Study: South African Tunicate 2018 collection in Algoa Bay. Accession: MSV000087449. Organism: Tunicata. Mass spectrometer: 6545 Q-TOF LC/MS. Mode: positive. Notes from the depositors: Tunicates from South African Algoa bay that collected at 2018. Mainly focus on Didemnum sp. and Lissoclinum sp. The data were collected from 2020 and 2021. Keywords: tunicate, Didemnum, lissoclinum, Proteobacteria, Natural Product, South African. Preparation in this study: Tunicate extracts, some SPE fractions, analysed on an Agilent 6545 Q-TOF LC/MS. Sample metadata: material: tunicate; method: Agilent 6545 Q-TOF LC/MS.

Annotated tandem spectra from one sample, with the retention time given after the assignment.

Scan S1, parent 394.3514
89.0591 54
90.0623 7
133.0855 100
151.0972 14 C6H15O4+
177.1102 5
184.0701 12
195.1227 57 C8H19O5+ loss of C13H29N
196.1254 33
243.2098 3
256.1798 3
264.1847 9
334.8320 4
353.1734 8
Scan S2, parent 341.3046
57.0340 18 C3H5O+
57.0698 100 C4H9+
69.0701 18 C5H9+
71.0482 7 C4H7O+
71.0853 44 C5H11+
81.0699 18 C6H9+
83.0859 7 C6H11+
85.1005 12 C6H13+
89.0594 9
95.0857 13 C7H11+
96.0893 8
97.1011 25 C7H13+
99.1154 19
103.0755 15 C5H11O2+
109.1016 15 C8H13+
137.1314 14 C10H17+
139.0870 6
139.1111 8 C9H15O+
145.1226 5 C8H17O2+ loss of C13H24O
225.1651 13
285.2802 5 C18H37O2+ loss of C3H4O
341.3036 50 precursor
Scan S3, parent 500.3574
71.0858 11 C5H11+
87.0437 100 C4H7O2+
88.0465 6
119.0502 3
165.0895 4
177.1099 4
219.1236 2
291.2303 7 C19H31O2+
465.8350 2
500.3571 11 precursor
Scan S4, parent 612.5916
57.0718 3
60.0449 22 C2H6NO+
109.1017 7 C8H13+
111.1151 4
240.2380 7
251.2530 7
264.2664 9
268.2656 10
282.2784 18 C18H36NO+
286.2706 3
296.2945 9 C19H38NO+
300.2908 11 C18H38NO2+
301.2860 7
304.2809 5
318.2992 10 C18H40NO3+
332.3115 4
576.5724 21 C38H74NO2+ loss of 2 H2O
577.5724 9
594.5818 100 C38H76NO3+ loss of H2O
595.5840 48
596.5847 14
612.5909 87 precursor
Scan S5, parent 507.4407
55.0532 2
81.0689 2
85.1008 2
95.0844 3
135.1149 2
275.2028 3
363.3228 3
379.3524 3
443.4225 4
471.4180 8 C32H55O2+ loss of 2 H2O
489.4300 100 C32H57O3+ loss of H2O
490.4321 44
491.4364 8
507.4406 14 precursor
Scan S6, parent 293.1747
57.0695 21 C4H9+
71.0851 21 C5H11+
82.0656 12
105.0685 7
121.0275 55 C7H5O2+ loss of C10H20O2
149.0236 100 C8H5O3+ loss of C9H20O
150.0241 7
208.0754 12
219.1161 6

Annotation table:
S1 (394.3514): Likely formula C21H44O5 ([M+NH4]+, ion C21H48NO5+). Likely class: Organooxygen compounds. Eluted at 5.4 min.
Structure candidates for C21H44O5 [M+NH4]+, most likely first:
2-[2-[2-(2-tridecoxyethoxy)ethoxy]ethoxy]ethanol, CCCCCCCCCCCCCOCCOCCOCCOCCO 13%
2-[2-[2-(2-tridecan-7-yloxyethoxy)ethoxy]ethoxy]ethanol, CCCCCCC(CCCCCC)OCCOCCOCCOCCO 6%
CCCCCCCCCCCC(C)OCCOCCOCCOCCO (in silico) 4%
none of these 77%
S2 (341.3046): Composition C21H41O3+; not identified further. Eluted at 7.5 min.
S3 (500.3574): Likely formula C27H46O7 ([M+NH4]+, ion C27H50NO7+). Eluted at 5.9 min.
Structure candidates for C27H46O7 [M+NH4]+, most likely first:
CCCCCCCCCc1ccc(OCCOCCOCCOCCOCCOC(C)=O)cc1 48%
none of these 52%
S4 (612.5916): Likely formula C38H77NO4 ([M+H]+, ion C38H78NO4+). Likely class: Sphingolipids. Eluted at 13.7 min.
S5 (507.4407): Composition C32H59O4+; not identified further. Eluted at 10.4 min.
S6 (293.1747): Likely formula C17H24O4 ([M+H]+, ion C17H25O4+). Likely class: Benzene and substituted derivatives. Eluted at 9.5 min.
Structure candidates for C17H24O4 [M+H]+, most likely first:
monoisononyl phthalate, CC(C)CCCCCCOC(=O)c1ccccc1C(=O)O 15%
2-nonoxycarbonylbenzoic acid, CCCCCCCCCOC(=O)c1ccccc1C(=O)O 7%
none of these 78%
